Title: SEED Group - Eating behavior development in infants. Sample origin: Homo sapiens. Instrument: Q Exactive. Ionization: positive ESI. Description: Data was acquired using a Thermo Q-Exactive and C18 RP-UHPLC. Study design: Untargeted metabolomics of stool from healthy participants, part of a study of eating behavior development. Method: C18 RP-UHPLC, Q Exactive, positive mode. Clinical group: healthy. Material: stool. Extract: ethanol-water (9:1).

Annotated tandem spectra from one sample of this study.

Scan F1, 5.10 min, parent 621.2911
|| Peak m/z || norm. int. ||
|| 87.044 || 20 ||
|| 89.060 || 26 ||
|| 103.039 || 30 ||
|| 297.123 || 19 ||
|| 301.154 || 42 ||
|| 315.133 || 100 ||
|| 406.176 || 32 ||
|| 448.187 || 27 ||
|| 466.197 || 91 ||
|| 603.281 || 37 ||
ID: Ion C33H41N4O8+, likely [M+H]+ of C33H40N4O8; structure open. Class: Tetrapyrroles and derivatives.
Peak assignments: 603.281 C33H39N4O7+ loss of H2O; 466.197 C25H28N3O6+; 448.187 C25H26N3O5+; 406.176 C23H24N3O4+; 315.133 C17H19N2O4+; 301.154 C17H21N2O3+; 297.123 C17H17N2O3+; 103.039 C4H7O3+; 87.044 C4H7O2+

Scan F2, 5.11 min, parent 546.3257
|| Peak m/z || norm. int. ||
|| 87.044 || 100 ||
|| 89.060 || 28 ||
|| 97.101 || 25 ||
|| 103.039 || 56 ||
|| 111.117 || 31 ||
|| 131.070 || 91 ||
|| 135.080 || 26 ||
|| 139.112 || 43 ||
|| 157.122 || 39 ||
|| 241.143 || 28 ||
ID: Ion C27H48NO10+, likely [M+NH4]+ of C27H44O10; structure open.
Peak assignments: 241.143 C13H21O4+; 157.122 C9H17O2+; 139.112 C9H15O+; 135.080 C9H11O+; 131.070 C6H11O3+; 111.117 C8H15+; 103.039 C4H7O3+; 97.101 C7H13+; 89.060 C4H9O2+; 87.044 C4H7O2+

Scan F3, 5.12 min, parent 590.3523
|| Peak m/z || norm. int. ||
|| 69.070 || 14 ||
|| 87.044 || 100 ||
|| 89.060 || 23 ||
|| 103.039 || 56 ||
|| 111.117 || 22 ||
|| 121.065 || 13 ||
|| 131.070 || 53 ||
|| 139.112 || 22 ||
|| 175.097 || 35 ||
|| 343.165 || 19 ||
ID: Ion C29H52NO11+, likely [M+NH4]+ of C29H48O11; structure open.
Peak assignments: 175.097 C8H15O4+; 139.112 C9H15O+; 131.070 C6H11O3+; 121.065 C8H9O+; 111.117 C8H15+; 103.039 C4H7O3+; 89.060 C4H9O2+; 87.044 C4H7O2+; 69.070 C5H9+

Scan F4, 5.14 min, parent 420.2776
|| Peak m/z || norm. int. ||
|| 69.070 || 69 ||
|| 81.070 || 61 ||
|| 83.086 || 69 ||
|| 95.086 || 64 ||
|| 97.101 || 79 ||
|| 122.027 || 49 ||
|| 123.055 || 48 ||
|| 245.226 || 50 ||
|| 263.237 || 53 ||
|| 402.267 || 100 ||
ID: Ion C21H42NO5S+, likely [M+H]+ of C21H41NO5S; structure open.
Peak assignments: 402.267 C21H40NO4S+ loss of H2O; 263.237 C18H31O+; 245.226 C18H29+; 122.027 C3H8NO2S+; 97.101 C7H13+; 95.086 C7H11+; 83.086 C6H11+; 81.070 C6H9+; 69.070 C5H9+

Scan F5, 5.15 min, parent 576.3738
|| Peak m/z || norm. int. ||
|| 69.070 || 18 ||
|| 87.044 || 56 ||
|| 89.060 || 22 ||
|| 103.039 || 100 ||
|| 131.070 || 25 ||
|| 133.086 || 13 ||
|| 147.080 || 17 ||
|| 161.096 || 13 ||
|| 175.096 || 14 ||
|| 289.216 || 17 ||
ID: Ion C29H54NO10+, likely [M+NH4]+ of C29H50O10; structure open.
Peak assignments: 289.216 C19H29O2+; 175.096 C8H15O4+; 161.096 C11H13O+; 147.080 C10H11O+; 131.070 C6H11O3+; 103.039 C4H7O3+; 89.060 C4H9O2+; 87.044 C4H7O2+; 69.070 C5H9+

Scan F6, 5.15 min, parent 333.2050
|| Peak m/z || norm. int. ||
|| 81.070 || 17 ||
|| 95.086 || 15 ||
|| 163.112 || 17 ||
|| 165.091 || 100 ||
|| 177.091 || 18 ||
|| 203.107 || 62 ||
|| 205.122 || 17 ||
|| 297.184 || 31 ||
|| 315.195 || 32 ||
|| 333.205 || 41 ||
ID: Composition C20H29O4+; not identified further.
Peak assignments: 333.205 precursor; 315.195 C20H27O3+ loss of H2O; 297.184 C20H25O2+ loss of 2 H2O; 205.122 C13H17O2+; 203.107 C13H15O2+; 177.091 C11H13O2+; 165.091 C10H13O2+; 163.112 C11H15O+; 95.086 C7H11+; 81.070 C6H9+

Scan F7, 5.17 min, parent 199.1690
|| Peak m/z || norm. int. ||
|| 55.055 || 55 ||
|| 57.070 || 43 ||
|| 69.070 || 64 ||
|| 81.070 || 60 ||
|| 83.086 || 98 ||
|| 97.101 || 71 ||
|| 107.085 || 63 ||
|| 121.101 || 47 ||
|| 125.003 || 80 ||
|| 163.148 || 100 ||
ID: Level 2: 12-Hydroxy lauric acid | C12H24O3 | [M+H-H2O]+ | O=C(O)CCCCCCCCCCCO The spectrum does not separate it from 3-hydroxylauric acid. Belongs to Organic acids and derivatives / Hydroxy acids and derivatives.
Peak assignments: 163.148 C12H19+ loss of 2 H2O; 121.101 C9H13+ loss of C3H10O2; 107.085 C8H11+ loss of C4H12O2; 97.101 C7H13+; 83.086 C6H11+; 81.070 C6H9+; 69.070 C5H9+; 57.070 C4H9+; 55.055 C4H7+

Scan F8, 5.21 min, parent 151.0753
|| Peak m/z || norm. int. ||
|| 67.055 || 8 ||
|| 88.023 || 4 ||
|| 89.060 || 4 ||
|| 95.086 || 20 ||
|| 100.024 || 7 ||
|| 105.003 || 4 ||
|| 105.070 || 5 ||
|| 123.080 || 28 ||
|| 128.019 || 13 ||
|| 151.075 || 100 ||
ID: Composition C9H11O2+; not identified further.
Peak assignments: 151.075 precursor; 123.080 C8H11O+ loss of CO; 105.070 C8H9+ loss of CH2O2; 95.086 C7H11+ loss of C2O2; 67.055 C5H7+ loss of C4H4O2

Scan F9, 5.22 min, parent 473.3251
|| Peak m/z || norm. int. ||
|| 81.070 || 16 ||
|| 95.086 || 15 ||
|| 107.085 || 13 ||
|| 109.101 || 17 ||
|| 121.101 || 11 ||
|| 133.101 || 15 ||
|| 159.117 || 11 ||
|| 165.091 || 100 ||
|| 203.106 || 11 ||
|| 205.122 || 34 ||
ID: Composition C29H45O5+; not identified further. Class: Prenol lipids.
Peak assignments: 205.122 C13H17O2+; 203.106 C13H15O2+; 165.091 C10H13O2+; 159.117 C12H15+; 121.101 C9H13+; 109.101 C8H13+; 107.085 C8H11+; 95.086 C7H11+; 81.070 C6H9+
Ranked candidates for C29H44O5 [M+H]+: COc1cc(C)c(OC)c(CC=C(C)CC(O)C=C(C)CCCC(C)C(=O)CC2OC2(C)C)c1, p=0.05; COc1cc(C)c(OC)c(CC=C(C)CC(=O)C=C(C)CCCC(C)C(=O)CCC(C)(C)O)c1, p=0.04; COc1cc(C)c(OC)c(CC=C(C)CC(O)C=C(C)CCC=C(C)C2CC(O)C(C)(C)O2)c1, p=0.04; COc1cc(C)c(OC)c(CC=C(C)CC(=O)CC2(C)CCCC2(C)C(=O)CCC(C)(C)O)c1, p=0.03; COc1cc(C)c(OC)c(CC=C(C)CC(=O)C=C(C)CCC=C(C)CCC(O)C(C)(C)O)c1, p=0.03; not listed, p=0.81

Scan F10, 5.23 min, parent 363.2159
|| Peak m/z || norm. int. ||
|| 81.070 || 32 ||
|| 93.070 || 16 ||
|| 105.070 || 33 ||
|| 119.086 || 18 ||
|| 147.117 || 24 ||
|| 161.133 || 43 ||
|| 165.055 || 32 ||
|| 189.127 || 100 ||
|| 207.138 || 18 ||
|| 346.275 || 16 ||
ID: Ion C21H31O5+, likely [M+H]+ of C21H30O5; structure open.
Peak assignments: 207.138 C13H19O2+; 189.127 C13H17O+; 165.055 C9H9O3+; 161.133 C12H17+; 147.117 C11H15+; 119.086 C9H11+; 105.070 C8H9+; 93.070 C7H9+; 81.070 C6H9+

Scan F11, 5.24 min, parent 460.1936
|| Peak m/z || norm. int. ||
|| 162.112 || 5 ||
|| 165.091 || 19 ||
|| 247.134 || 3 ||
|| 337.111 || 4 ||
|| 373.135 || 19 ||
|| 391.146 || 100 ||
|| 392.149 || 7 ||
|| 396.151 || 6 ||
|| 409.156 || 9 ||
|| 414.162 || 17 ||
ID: No annotation.

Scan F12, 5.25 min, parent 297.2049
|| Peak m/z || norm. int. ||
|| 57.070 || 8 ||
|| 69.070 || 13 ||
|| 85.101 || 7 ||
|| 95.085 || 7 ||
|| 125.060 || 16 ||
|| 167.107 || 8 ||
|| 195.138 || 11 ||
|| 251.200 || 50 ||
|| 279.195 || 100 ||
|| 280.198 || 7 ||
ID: Composition C17H29O4+; not identified further.
Peak assignments: 279.195 C17H27O3+ loss of H2O; 251.200 C16H27O2+ loss of CH2O2; 195.138 C12H19O2+; 167.107 C10H15O2+; 125.060 C7H9O2+; 95.085 C7H11+; 85.101 C6H13+; 69.070 C5H9+; 57.070 C4H9+

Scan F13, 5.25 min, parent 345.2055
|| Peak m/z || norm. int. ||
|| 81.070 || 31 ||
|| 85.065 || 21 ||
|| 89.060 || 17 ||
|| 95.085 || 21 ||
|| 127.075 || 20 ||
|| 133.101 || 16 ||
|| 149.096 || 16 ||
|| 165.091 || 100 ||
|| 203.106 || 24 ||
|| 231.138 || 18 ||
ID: Composition C21H29O4+; not identified further.
Peak assignments: 231.138 C15H19O2+; 203.106 C13H15O2+; 165.091 C10H13O2+; 149.096 C10H13O+; 127.075 C7H11O2+; 95.085 C7H11+; 85.065 C5H9O+; 81.070 C6H9+

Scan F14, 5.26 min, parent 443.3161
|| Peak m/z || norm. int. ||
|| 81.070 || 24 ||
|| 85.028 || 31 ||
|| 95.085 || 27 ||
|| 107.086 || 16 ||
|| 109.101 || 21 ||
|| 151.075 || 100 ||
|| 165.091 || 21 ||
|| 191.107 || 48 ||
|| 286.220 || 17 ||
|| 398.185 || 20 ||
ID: The ion is best explained as C28H43O4+.
Peak assignments: 191.107 C12H15O2+; 165.091 C10H13O2+; 151.075 C9H11O2+; 109.101 C8H13+; 107.086 C8H11+; 95.085 C7H11+; 85.028 C4H5O2+; 81.070 C6H9+

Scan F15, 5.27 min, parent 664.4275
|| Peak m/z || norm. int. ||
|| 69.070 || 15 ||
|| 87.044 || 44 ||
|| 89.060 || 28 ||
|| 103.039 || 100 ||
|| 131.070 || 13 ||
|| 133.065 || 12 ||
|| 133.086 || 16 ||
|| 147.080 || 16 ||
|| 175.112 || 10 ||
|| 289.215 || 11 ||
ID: Ion C33H62NO12+, likely [M+NH4]+ of C33H58O12; structure open. Class: Benzene and substituted derivatives.
Peak assignments: 289.215 C19H29O2+; 175.112 C12H15O+; 147.080 C10H11O+; 133.065 C9H9O+; 131.070 C6H11O3+; 103.039 C4H7O3+; 89.060 C4H9O2+; 87.044 C4H7O2+; 69.070 C5H9+

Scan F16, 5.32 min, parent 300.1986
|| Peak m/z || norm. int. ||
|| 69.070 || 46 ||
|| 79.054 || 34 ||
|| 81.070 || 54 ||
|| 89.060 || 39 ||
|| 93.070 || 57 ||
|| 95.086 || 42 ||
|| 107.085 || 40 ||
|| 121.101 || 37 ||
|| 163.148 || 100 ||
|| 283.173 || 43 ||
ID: Composition C16H30NO2S+; not identified further.
Peak assignments: 283.173 C16H27O2S+ loss of NH3; 163.148 C12H19+; 121.101 C9H13+; 107.085 C8H11+; 95.086 C7H11+; 93.070 C7H9+; 81.070 C6H9+; 79.054 C6H7+; 69.070 C5H9+

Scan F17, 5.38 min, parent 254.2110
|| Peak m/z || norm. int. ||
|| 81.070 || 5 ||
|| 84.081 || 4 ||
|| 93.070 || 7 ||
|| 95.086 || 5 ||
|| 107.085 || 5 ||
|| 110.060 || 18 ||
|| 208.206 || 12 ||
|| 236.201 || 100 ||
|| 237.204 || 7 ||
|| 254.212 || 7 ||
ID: Composition C15H28NO2+; not identified further.
Peak assignments: 254.212 precursor; 236.201 C15H26NO+ loss of H2O; 208.206 C14H26N+ loss of CH2O2; 110.060 C6H8NO+; 107.085 C8H11+; 95.086 C7H11+; 93.070 C7H9+; 81.070 C6H9+

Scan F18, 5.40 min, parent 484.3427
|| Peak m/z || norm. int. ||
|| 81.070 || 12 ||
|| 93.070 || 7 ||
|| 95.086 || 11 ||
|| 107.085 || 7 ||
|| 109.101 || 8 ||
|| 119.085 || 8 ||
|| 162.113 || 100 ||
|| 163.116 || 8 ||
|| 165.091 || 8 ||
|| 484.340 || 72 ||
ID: Composition C30H46NO4+; not identified further.
Peak assignments: 484.340 precursor; 165.091 C10H13O2+; 162.113 C7H16NO3+; 119.085 C9H11+; 109.101 C8H13+; 107.085 C8H11+; 95.086 C7H11+; 93.070 C7H9+; 81.070 C6H9+

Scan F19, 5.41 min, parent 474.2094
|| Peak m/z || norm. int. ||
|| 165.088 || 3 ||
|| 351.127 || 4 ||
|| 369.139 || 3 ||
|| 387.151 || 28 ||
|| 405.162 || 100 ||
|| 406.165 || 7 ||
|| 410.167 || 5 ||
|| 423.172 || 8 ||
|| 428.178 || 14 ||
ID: No confident match or formula.

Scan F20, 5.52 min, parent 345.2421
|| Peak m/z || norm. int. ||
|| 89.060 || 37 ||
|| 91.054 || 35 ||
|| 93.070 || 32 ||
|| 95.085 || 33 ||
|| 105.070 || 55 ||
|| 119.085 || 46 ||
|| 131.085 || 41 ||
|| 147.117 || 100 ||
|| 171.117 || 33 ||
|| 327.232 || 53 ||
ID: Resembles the [M+H-H2O]+ spectrum of FA 20:5;O (m/z 301.2162); the precursor differs by +C2H4O. Ion formula C22H33O3+. Treat the relationship as a lead only.
Peak assignments: 327.232 C22H31O2+ loss of H2O; 171.117 C13H15+; 147.117 C11H15+; 131.085 C10H11+; 119.085 C9H11+; 105.070 C8H9+; 95.085 C7H11+; 93.070 C7H9+; 91.054 C7H7+

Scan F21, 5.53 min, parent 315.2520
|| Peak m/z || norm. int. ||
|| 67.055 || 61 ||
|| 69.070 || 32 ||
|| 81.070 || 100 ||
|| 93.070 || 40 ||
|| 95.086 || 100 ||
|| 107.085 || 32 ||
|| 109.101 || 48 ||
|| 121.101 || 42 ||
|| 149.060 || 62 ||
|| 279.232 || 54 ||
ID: [M+H]+ of FA 18:1;O2, C18H34O4; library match, given at the level the spectrum supports. Belongs to fatty acid.
Peak assignments: 279.232 C18H31O2+ loss of 2 H2O; 121.101 C9H13+; 109.101 C8H13+; 107.085 C8H11+; 95.086 C7H11+; 93.070 C7H9+; 81.070 C6H9+; 69.070 C5H9+; 67.055 C5H7+

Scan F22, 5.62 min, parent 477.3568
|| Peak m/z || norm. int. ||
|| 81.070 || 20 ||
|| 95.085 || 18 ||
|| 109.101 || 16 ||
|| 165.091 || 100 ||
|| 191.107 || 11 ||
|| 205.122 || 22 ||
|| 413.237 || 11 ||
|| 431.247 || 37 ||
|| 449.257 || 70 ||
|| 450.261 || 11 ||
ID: Ion C29H49O5+, likely [M+H]+ of C29H48O5; structure open. Class: Prenol lipids.
Peak assignments: 205.122 C13H17O2+; 191.107 C12H15O2+; 165.091 C10H13O2+; 109.101 C8H13+; 95.085 C7H11+; 81.070 C6H9+

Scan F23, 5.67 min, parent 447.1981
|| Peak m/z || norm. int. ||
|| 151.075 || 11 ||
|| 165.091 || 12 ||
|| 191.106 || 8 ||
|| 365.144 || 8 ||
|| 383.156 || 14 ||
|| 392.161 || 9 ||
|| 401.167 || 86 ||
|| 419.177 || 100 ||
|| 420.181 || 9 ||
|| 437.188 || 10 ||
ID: Not annotated.

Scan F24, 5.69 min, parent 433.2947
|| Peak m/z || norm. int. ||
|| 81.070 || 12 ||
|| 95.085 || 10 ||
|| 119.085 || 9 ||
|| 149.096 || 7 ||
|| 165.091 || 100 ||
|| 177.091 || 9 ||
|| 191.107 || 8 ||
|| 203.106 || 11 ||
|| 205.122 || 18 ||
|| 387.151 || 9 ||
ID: Composition C26H41O5+; not identified further.
Peak assignments: 205.122 C13H17O2+; 203.106 C13H15O2+; 191.107 C12H15O2+; 177.091 C11H13O2+; 165.091 C10H13O2+; 149.096 C10H13O+; 119.085 C9H11+; 95.085 C7H11+; 81.070 C6H9+

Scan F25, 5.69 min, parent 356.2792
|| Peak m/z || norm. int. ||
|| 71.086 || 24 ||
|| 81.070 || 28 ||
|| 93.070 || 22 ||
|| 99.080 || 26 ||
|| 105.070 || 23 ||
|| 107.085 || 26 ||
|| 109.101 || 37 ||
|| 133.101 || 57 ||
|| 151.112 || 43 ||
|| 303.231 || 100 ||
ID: Ion C20H38NO4+, likely [M+NH4]+ of C20H34O4; structure open.
Peak assignments: 303.231 C20H31O2+ loss of 2 H2O + NH3; 151.112 C10H15O+; 109.101 C8H13+; 107.085 C8H11+; 105.070 C8H9+; 99.080 C6H11O+; 93.070 C7H9+; 81.070 C6H9+; 71.086 C5H11+

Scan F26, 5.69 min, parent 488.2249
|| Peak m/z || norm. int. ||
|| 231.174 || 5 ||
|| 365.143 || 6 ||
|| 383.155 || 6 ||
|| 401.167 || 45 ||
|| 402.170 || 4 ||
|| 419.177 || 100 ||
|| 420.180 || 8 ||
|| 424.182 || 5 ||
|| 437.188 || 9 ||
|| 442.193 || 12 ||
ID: No annotation.

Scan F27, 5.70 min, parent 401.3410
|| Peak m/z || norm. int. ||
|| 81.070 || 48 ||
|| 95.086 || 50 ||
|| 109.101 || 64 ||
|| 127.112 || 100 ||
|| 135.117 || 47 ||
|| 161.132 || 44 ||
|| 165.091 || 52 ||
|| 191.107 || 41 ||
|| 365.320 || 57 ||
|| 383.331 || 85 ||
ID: Level 3: C27H44O2 | [M+H]+ | 24-oxocholesterol (LMST01010133) or isomer | CC(C)C(=O)CCC(C)C1CCC2C3CC=C4CC(O)CCC4(C)C3CCC12C. Compound class: Lipids and lipid-like molecules > Steroids and steroid derivatives.
Peak assignments: 383.331 C27H43O+ loss of H2O; 365.320 C27H41+ loss of 2 H2O; 161.132 C12H17+; 135.117 C10H15+; 127.112 C8H15O+; 109.101 C8H13+; 95.086 C7H11+; 81.070 C6H9+

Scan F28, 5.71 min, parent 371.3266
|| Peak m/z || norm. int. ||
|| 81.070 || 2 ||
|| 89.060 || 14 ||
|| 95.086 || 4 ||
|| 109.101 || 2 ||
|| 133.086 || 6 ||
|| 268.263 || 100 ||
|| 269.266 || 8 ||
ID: [M]+ of C21H43N2O3. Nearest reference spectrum Myristamidopropyl betaine, CCCCCCCCCCCCCC(=O)NCCC[N+](C)(C)CC(=O)O; the fit is partial, so an isomer is as likely. Branching and double-bond position are not determined by this spectrum.
Peak assignments: 268.263 C17H34NO+; 109.101 C8H13+; 95.086 C7H11+; 81.070 C6H9+

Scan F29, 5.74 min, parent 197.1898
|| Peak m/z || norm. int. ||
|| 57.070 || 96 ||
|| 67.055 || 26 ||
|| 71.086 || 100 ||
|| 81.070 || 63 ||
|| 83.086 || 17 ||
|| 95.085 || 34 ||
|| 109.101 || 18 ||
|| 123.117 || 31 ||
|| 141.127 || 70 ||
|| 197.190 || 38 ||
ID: Composition C13H25O+; not identified further.
Peak assignments: 197.190 precursor; 141.127 C9H17O+ loss of C4H8; 123.117 C9H15+ loss of C4H10O; 109.101 C8H13+ loss of C5H12O; 95.085 C7H11+; 83.086 C6H11+; 81.070 C6H9+; 71.086 C5H11+; 67.055 C5H7+; 57.070 C4H9+

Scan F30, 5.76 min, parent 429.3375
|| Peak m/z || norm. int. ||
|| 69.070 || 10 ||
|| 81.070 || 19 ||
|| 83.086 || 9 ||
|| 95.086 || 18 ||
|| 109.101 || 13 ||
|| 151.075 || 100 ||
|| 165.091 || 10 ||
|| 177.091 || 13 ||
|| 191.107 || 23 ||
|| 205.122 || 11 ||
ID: Ion C28H45O3+, likely [M+H]+ of C28H44O3; structure open. Class: Prenol lipids.
Peak assignments: 205.122 C13H17O2+; 191.107 C12H15O2+; 177.091 C11H13O2+; 165.091 C10H13O2+; 151.075 C9H11O2+; 109.101 C8H13+; 95.086 C7H11+; 83.086 C6H11+; 81.070 C6H9+; 69.070 C5H9+
Ranked candidates for C28H44O3 [M+H]+: CC(C)=CCCC(C)=CCCC(C)=CCCC(C)(O)CCc1cc(O)c(C)c(C)c1O, p=0.06; CC(C)=CCCC(C)=CCCC(C)=CCCC(C)(O)CCc1c(C)c(O)cc(C)c1O, p=0.04; not listed, p=0.90

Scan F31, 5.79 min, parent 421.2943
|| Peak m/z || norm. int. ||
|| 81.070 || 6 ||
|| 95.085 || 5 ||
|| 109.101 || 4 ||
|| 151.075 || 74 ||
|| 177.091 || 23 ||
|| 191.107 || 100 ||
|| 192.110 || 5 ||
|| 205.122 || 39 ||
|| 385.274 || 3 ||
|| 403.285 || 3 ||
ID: Composition C25H41O5+; not identified further.
Peak assignments: 205.122 C13H17O2+; 191.107 C12H15O2+; 177.091 C11H13O2+; 151.075 C9H11O2+; 95.085 C7H11+; 81.070 C6H9+

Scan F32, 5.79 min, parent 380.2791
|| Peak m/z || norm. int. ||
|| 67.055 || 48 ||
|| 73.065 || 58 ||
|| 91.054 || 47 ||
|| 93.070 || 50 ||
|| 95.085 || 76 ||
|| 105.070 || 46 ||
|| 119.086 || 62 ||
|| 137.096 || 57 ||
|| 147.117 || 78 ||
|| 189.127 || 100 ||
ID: Composition C22H38NO4+; not identified further.
Peak assignments: 189.127 C13H17O+; 147.117 C11H15+; 137.096 C9H13O+; 119.086 C9H11+; 105.070 C8H9+; 95.085 C7H11+; 93.070 C7H9+; 91.054 C7H7+; 73.065 C4H9O+; 67.055 C5H7+

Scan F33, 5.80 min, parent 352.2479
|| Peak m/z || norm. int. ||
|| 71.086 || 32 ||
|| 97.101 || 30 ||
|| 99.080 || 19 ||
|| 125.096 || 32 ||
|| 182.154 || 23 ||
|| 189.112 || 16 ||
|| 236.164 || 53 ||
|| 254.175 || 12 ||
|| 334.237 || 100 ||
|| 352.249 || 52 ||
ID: Composition C20H34NO4+; not identified further. Class: Fatty Acyls.
Peak assignments: 352.249 precursor; 334.237 C20H32NO3+ loss of H2O; 254.175 C14H24NO3+ loss of C6H10O; 236.164 C14H22NO2+; 189.112 C9H17O4+; 182.154 C11H20NO+; 125.096 C8H13O+; 99.080 C6H11O+; 97.101 C7H13+; 71.086 C5H11+

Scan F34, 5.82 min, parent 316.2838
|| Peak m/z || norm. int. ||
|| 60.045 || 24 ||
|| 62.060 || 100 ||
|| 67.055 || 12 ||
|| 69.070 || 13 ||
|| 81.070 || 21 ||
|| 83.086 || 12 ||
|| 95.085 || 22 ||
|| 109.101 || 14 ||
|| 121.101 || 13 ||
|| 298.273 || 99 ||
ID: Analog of 3-hydroxyhexadecanoyl glycine (CCCCCCCCCCCCCC(O)CC(=O)NCC(=O)O); mass difference -13.9793, +H2 -O. Formula C18H37NO3, [M+H]+. The scaffold is a hypothesis.
Peak assignments: 298.273 C18H36NO2+ loss of H2O; 121.101 C9H13+; 109.101 C8H13+; 95.085 C7H11+; 83.086 C6H11+; 81.070 C6H9+; 69.070 C5H9+; 67.055 C5H7+; 62.060 C2H8NO+

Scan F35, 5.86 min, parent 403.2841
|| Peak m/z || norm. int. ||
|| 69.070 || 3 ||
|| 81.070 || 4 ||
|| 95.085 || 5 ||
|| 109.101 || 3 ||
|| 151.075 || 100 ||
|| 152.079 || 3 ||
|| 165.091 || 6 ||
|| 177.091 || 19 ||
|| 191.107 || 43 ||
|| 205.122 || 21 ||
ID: Composition C25H39O4+; not identified further. Class: Prenol lipids.
Peak assignments: 205.122 C13H17O2+; 191.107 C12H15O2+; 177.091 C11H13O2+; 165.091 C10H13O2+; 151.075 C9H11O2+; 95.085 C7H11+

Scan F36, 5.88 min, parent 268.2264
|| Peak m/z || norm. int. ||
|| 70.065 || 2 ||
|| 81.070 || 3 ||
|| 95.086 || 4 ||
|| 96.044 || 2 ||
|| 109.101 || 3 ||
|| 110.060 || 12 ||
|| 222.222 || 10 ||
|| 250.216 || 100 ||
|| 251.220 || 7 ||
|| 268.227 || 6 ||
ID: Composition C16H30NO2+; not identified further.
Peak assignments: 268.227 precursor; 250.216 C16H28NO+ loss of H2O; 222.222 C15H28N+ loss of CH2O2; 110.060 C6H8NO+

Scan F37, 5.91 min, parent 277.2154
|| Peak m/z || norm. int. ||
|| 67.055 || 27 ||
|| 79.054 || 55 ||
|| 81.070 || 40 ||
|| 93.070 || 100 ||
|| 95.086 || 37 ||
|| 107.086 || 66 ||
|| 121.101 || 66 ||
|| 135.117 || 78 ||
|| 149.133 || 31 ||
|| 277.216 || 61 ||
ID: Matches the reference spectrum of FA 18:3;O: C18H30O3, ion [M+H-H2O]+. The places of the oxygens and of any double bond are not determined. Compound class: fatty acid.
Peak assignments: 277.216 precursor; 149.133 C11H17+; 135.117 C10H15+; 121.101 C9H13+; 107.086 C8H11+; 95.086 C7H11+; 93.070 C7H9+; 81.070 C6H9+; 79.054 C6H7+; 67.055 C5H7+

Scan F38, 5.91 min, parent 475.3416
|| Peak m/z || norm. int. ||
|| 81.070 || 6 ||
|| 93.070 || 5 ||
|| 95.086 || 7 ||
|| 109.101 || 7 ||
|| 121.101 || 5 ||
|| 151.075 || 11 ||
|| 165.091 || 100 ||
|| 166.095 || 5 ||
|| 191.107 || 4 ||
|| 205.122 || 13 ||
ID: Composition C29H47O5+; not identified further. Class: Prenol lipids.
Peak assignments: 205.122 C13H17O2+; 191.107 C12H15O2+; 165.091 C10H13O2+; 151.075 C9H11O2+; 121.101 C9H13+; 109.101 C8H13+; 95.086 C7H11+; 93.070 C7H9+; 81.070 C6H9+
